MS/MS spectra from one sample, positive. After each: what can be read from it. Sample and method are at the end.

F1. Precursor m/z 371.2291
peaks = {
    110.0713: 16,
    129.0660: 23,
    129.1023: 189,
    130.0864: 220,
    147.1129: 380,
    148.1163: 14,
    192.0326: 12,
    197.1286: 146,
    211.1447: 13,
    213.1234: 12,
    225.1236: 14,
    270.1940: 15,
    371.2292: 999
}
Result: Likely formula C17H30N4O5 ([M+H]+, ion C17H31N4O5+). Retention time: 39 s.
Chance of each structure for C17H30N4O5 [M+H]+: 24% Pyroglutamylisoleucyllysine, CCC(C)C(NC(=O)C1CCC(=O)N1)C(=O)NC(CCCCN)C(=O)O; 18% PyroGlu-Leu-Lys, CC(C)CC(NC(=O)C1CCC(=O)N1)C(=O)NC(CCCCN)C(=O)O; 58% none of these

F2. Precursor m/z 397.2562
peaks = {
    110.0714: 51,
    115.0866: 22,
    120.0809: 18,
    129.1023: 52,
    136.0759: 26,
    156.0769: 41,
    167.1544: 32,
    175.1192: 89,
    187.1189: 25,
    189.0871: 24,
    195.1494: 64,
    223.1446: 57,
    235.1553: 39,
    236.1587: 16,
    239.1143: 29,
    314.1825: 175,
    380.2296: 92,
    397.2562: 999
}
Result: Likely formula C18H32N6O4 ([M+H]+, ion C18H33N6O4+). Retention time: 39 s.

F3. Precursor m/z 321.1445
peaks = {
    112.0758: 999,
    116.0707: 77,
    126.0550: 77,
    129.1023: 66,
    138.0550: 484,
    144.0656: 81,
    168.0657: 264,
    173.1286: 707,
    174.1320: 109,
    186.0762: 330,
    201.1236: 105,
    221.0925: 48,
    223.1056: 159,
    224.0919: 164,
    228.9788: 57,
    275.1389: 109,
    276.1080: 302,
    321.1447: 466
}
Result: Fragment formulas: 224.0919 C11H14NO4+, 186.0762 C8H12NO4+, 173.1286 C8H17N2O2+, 168.0657 C8H10NO3+, 138.0550 C7H8NO2+, 112.0758 C6H10NO+. Likely formula C16H20N2O5 ([M+H]+, ion C16H21N2O5+). Retention time: 40 s.

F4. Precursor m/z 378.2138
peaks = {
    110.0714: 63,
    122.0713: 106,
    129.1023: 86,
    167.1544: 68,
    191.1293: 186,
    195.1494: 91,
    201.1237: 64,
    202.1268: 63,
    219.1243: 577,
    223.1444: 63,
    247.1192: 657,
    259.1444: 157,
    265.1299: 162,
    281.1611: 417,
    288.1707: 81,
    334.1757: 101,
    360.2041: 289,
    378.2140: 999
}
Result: Assigned ions: 360.2041 C18H26N5O3+, 281.1611 C13H21N4O3+, 265.1299 C12H17N4O3+, 247.1192 C12H15N4O2+, 219.1243 C11H15N4O+, 191.1293 C10H15N4+. Tentative composition C18H28N5O4+. Retention time: 40 s.

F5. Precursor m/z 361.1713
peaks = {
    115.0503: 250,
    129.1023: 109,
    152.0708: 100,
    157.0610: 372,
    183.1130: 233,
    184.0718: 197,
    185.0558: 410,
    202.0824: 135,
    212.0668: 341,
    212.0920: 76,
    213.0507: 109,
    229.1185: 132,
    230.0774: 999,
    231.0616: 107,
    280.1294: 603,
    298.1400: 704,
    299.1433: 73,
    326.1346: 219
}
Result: Likely formula C14H24N4O7 ([M+H]+, ion C14H25N4O7+). Retention time: 40 s.

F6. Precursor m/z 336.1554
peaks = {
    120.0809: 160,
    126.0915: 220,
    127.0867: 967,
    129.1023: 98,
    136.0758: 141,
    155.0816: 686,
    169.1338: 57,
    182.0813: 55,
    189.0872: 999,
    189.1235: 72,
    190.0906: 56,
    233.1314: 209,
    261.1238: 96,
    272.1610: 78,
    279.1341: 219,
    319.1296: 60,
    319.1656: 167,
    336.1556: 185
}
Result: Likely formula C16H21N3O5 ([M+H]+, ion C16H22N3O5+). Retention time: 41 s.

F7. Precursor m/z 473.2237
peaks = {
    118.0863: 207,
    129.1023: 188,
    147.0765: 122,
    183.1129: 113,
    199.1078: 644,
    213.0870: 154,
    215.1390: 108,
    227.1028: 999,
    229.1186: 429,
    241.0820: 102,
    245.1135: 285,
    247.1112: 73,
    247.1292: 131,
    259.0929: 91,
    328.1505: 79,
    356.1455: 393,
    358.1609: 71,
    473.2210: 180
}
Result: Likely formula C20H32N4O9 ([M+H]+, ion C20H33N4O9+). Retention time: 41 s.

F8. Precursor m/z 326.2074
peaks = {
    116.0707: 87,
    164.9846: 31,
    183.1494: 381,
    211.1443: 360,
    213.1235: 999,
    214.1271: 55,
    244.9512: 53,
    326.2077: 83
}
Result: Likely formula C16H27N3O4 ([M+H]+, ion C16H28N3O4+). Retention time: 41 s.
Chance of each structure for C16H27N3O4 [M+H]+: 47% Ile-Pro-Pro, CCC(C)C(N)C(=O)N1CCCC1C(=O)N1CCCC1C(=O)O; 32% Leu-Pro-Pro, CC(C)CC(N)C(=O)N1CCCC1C(=O)N1CCCC1C(=O)O; 21% none of these

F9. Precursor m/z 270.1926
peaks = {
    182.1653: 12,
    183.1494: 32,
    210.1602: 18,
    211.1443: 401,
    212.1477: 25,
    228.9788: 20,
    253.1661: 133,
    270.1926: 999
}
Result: Main product ions: 253.1661 C12H21N4O2+, 211.1443 C11H19N2O2+, 183.1494 C10H19N2O+. Likely formula C12H23N5O2 ([M+H]+, ion C12H24N5O2+). Retention time: 42 s.
Chance of each structure for C12H23N5O2 [M+H]+: 42% cyclo(L-Leu-Arg), CC(C)CC1NC(=O)C(CCCNC(=N)N)NC1=O; 4% CCC(C)C1NC(=O)C(CCCNC(=N)N)NC1=O (in silico); 54% none of these

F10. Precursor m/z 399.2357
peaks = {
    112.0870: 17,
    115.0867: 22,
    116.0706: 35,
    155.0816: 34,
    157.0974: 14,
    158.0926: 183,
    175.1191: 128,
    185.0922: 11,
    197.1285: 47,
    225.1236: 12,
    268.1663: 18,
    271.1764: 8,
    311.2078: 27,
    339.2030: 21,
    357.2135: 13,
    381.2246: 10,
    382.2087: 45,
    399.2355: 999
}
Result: Fragments: 382.2087 C17H28N5O5+, 197.1285 C10H17N2O2+, 175.1191 C6H15N4O2+, 158.0926 C6H12N3O2+. Likely formula C17H30N6O5 ([M+H]+, ion C17H31N6O5+). Retention time: 47 s.

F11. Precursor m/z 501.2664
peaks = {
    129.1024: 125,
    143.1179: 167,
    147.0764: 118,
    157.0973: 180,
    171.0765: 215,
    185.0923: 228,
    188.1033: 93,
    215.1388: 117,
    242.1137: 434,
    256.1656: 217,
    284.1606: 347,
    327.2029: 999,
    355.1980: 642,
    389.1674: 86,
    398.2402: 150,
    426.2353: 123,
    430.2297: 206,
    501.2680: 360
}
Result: Likely formula C21H36N6O8 ([M+H]+, ion C21H37N6O8+). Retention time: 49 s.

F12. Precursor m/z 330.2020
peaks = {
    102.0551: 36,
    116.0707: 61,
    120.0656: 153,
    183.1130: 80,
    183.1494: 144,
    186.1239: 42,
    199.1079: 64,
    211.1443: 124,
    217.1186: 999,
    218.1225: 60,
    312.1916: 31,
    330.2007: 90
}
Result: Likely formula C15H27N3O5 ([M+H]+, ion C15H28N3O5+). Retention time: 49 s.
Chance of each structure for C15H27N3O5 [M+H]+: 30% Ile-Pro-Thr, CCC(C)C(N)C(=O)N1CCCC1C(=O)NC(C(=O)O)C(C)O; 17% Leu-Pro-Thr, CC(C)CC(N)C(=O)N1CCCC1C(=O)NC(C(=O)O)C(C)O; 53% none of these

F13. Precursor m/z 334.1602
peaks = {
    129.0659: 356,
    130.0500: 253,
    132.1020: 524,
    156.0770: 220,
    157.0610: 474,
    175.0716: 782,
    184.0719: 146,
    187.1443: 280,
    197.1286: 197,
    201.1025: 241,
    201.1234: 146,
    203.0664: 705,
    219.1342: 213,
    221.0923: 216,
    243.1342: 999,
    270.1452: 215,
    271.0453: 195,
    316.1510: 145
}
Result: Fragments: 243.1342 C11H19N2O4+, 203.0664 C7H11N2O5+, 175.0716 C6H11N2O4+. Likely formula C13H23N3O7 ([M+H]+, ion C13H24N3O7+). Retention time: 51 s.

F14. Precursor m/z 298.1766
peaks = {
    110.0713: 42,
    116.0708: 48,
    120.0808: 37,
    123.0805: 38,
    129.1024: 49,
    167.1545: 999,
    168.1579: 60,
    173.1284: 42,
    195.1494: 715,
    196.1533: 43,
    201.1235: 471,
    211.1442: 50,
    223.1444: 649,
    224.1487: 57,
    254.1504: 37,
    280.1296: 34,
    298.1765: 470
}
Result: Assigned ions: 223.1444 C12H19N2O2+, 195.1494 C11H19N2O+, 167.1545 C10H19N2+. Tentative composition C14H24N3O4+. Retention time: 52 s.

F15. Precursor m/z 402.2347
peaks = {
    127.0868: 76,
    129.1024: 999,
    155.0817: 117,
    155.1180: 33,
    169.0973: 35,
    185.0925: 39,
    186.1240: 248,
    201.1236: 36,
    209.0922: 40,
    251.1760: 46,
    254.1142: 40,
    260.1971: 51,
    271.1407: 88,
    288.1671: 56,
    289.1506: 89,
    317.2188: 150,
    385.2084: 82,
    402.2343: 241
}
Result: Likely formula C17H31N5O6 ([M+H]+, ion C17H32N5O6+). Retention time: 54 s.

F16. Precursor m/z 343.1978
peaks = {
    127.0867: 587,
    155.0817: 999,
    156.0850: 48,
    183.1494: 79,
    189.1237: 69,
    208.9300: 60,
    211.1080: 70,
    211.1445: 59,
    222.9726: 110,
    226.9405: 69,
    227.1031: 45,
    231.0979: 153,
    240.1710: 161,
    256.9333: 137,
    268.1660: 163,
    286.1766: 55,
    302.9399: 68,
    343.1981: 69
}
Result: Likely formula C15H26N4O5 ([M+H]+, ion C15H27N4O5+). Class: Polypeptides. Retention time: 54 s.

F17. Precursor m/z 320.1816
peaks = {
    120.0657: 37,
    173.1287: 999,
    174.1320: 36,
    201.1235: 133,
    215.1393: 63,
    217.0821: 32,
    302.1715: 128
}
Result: Main product ions: 302.1715 C13H24N3O5+, 215.1393 C10H19N2O3+, 201.1235 C9H17N2O3+, 173.1287 C8H17N2O2+. Likely formula C13H25N3O6 ([M+H]+, ion C13H26N3O6+). Retention time: 58 s.
Chance of each structure for C13H25N3O6 [M+H]+: 6% Ser-Leu-Thr, CC(C)CC(NC(=O)C(N)CO)C(=O)NC(C(=O)O)C(C)O; 4% Ser-Ile-Thr, CCC(C)C(NC(=O)C(N)CO)C(=O)NC(C(=O)O)C(C)O; 90% none of these

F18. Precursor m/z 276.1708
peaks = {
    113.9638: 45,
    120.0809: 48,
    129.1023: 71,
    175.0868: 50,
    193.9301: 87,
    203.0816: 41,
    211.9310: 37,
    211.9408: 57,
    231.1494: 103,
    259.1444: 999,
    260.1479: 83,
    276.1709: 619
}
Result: Fragment formulas: 259.1444 C15H19N2O2+, 231.1494 C14H19N2O+. Likely formula C15H21N3O2 ([M+H]+, ion C15H22N3O2+). Retention time: 63 s.
Chance of each structure for C15H21N3O2 [M+H]+: 39% 3-(4-aminobutyl)-6-benzylpiperazine-2,5-dione, NCCCCC1NC(=O)C(Cc2ccccc2)NC1=O; 61% none of these

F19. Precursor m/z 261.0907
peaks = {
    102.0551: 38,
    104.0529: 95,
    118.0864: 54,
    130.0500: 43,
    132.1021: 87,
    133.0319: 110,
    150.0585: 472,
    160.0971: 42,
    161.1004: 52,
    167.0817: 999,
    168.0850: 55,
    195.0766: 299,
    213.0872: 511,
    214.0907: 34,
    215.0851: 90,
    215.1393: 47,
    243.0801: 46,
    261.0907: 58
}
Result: Level 3: C10H16N2O4S | [M+H]+ | PyroGlu-Met or isomer | CSCCC(NC(=O)C1CCC(=O)N1)C(=O)O. Retention time: 63 s.

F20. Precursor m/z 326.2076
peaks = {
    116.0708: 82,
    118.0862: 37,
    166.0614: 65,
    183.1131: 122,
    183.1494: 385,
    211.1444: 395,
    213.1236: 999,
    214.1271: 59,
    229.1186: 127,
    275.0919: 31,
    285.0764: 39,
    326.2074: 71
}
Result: Likely formula C16H27N3O4 ([M+H]+, ion C16H28N3O4+). Retention time: 63 s.
Chance of each structure for C16H27N3O4 [M+H]+: 47% Ile-Pro-Pro, CCC(C)C(N)C(=O)N1CCCC1C(=O)N1CCCC1C(=O)O; 32% Leu-Pro-Pro, CC(C)CC(N)C(=O)N1CCCC1C(=O)N1CCCC1C(=O)O; 21% none of these

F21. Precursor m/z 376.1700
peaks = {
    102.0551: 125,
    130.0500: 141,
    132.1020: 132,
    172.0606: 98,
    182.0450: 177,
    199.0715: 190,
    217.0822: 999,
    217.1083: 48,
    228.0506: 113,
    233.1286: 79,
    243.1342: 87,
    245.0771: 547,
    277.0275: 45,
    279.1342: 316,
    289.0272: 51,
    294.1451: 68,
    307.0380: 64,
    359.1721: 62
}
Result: Likely formula C15H25N3O8 ([M+H]+, ion C15H26N3O8+). Retention time: 72 s.

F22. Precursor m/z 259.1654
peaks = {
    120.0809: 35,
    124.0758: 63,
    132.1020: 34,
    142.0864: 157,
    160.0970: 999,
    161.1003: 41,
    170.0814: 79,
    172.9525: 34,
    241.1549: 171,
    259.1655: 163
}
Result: Main product ions: 241.1549 C12H21N2O3+, 160.0970 C7H14NO3+. Likely formula C12H22N2O4 ([M+H]+, ion C12H23N2O4+). Retention time: 76 s.

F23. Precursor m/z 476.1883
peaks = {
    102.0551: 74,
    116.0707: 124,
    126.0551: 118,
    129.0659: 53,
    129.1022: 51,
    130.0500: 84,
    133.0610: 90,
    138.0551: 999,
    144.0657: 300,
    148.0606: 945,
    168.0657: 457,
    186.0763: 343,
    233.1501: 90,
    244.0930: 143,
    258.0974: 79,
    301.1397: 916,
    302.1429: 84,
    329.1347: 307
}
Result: Fragments: 301.1397 C13H21N2O6+, 148.0606 C5H10NO4+, 138.0551 C7H8NO2+. Tentative: (anNAM)-Ae (C19H29N3O11, [M+H]+), CC(=O)NC1C2OCC(O2)C(O)C1OC(C)C(=O)NC(C)C(=O)NC(CCC(=O)O)C(=O)O, or a close isomer. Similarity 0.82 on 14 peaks. Retention time: 78 s.

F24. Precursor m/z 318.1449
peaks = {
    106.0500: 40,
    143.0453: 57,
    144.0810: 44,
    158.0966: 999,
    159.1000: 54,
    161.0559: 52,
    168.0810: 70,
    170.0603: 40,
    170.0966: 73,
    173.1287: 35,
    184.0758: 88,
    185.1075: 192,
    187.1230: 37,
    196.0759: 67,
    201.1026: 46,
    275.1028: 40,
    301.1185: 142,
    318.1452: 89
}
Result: Likely formula C16H19N3O4 ([M+H]+, ion C16H20N3O4+). Retention time: 79 s.
Chance of each structure for C16H19N3O4 [M+H]+: 14% CC1NC(C(=O)NC(CO)C(=O)O)Cc2c1[nH]c1ccccc21 (in silico); 86% none of these

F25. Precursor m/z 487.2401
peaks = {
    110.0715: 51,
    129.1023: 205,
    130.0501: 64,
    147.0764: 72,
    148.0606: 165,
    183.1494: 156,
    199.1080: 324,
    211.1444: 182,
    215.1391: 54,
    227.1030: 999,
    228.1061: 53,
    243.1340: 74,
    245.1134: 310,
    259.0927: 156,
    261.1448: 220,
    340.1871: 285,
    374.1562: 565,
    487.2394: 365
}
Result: Likely formula C21H34N4O9 ([M+H]+, ion C21H35N4O9+). Retention time: 84 s.

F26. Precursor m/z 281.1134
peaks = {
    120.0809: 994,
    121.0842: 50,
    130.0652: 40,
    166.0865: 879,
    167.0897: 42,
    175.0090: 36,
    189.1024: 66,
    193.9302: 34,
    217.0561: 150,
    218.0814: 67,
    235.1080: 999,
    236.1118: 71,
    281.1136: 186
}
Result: Tentative: Asp-Phe (C13H16N2O5, [M+H]+), NC(CC(=O)O)C(O)=NC(Cc1ccccc1)C(=O)O, or a close isomer. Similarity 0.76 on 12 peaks. Retention time: 86 s.

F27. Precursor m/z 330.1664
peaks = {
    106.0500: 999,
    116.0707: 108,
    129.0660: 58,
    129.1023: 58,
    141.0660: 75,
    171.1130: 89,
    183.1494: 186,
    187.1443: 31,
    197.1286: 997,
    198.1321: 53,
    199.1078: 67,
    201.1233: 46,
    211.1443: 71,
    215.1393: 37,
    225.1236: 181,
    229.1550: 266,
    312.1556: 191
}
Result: Main product ions: 312.1556 C14H22N3O5+, 229.1550 C11H21N2O3+, 197.1286 C10H17N2O2+, 106.0500 C3H8NO3+. Likely formula C14H23N3O6 ([M+H]+, ion C14H24N3O6+). Retention time: 86 s.

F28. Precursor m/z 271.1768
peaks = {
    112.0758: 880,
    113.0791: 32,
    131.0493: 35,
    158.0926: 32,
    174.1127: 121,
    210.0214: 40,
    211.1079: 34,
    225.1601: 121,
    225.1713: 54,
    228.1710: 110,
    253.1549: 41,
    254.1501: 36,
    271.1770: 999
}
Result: Main product ions: 228.1710 C11H22N3O2+, 174.1127 C8H16NO3+, 112.0758 C6H10NO+. Tentative composition C12H23N4O3+. Retention time: 88 s.

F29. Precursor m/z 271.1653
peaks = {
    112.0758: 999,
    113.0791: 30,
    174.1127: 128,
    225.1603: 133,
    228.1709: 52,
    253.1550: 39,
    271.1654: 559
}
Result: Fragment formulas: 225.1603 C12H21N2O2+, 174.1127 C8H16NO3+, 112.0758 C6H10NO+. Likely formula C13H22N2O4 ([M+H]+, ion C13H23N2O4+). Retention time: 89 s.

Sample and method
Organism or sample type: Pseudomonas sp. NP28-5
Instrument: Q Exactive
Run details: material: culture supernatant; strain: Pseudomonas sp. NP28-5; method: C18 reverse phase, positive mode, Q Exactive; medium: R2A; extract: methanol-water (1:1)
Title: Populus trees 153 microbial isolates
Keywords: Populus tree, Plant-microbiome
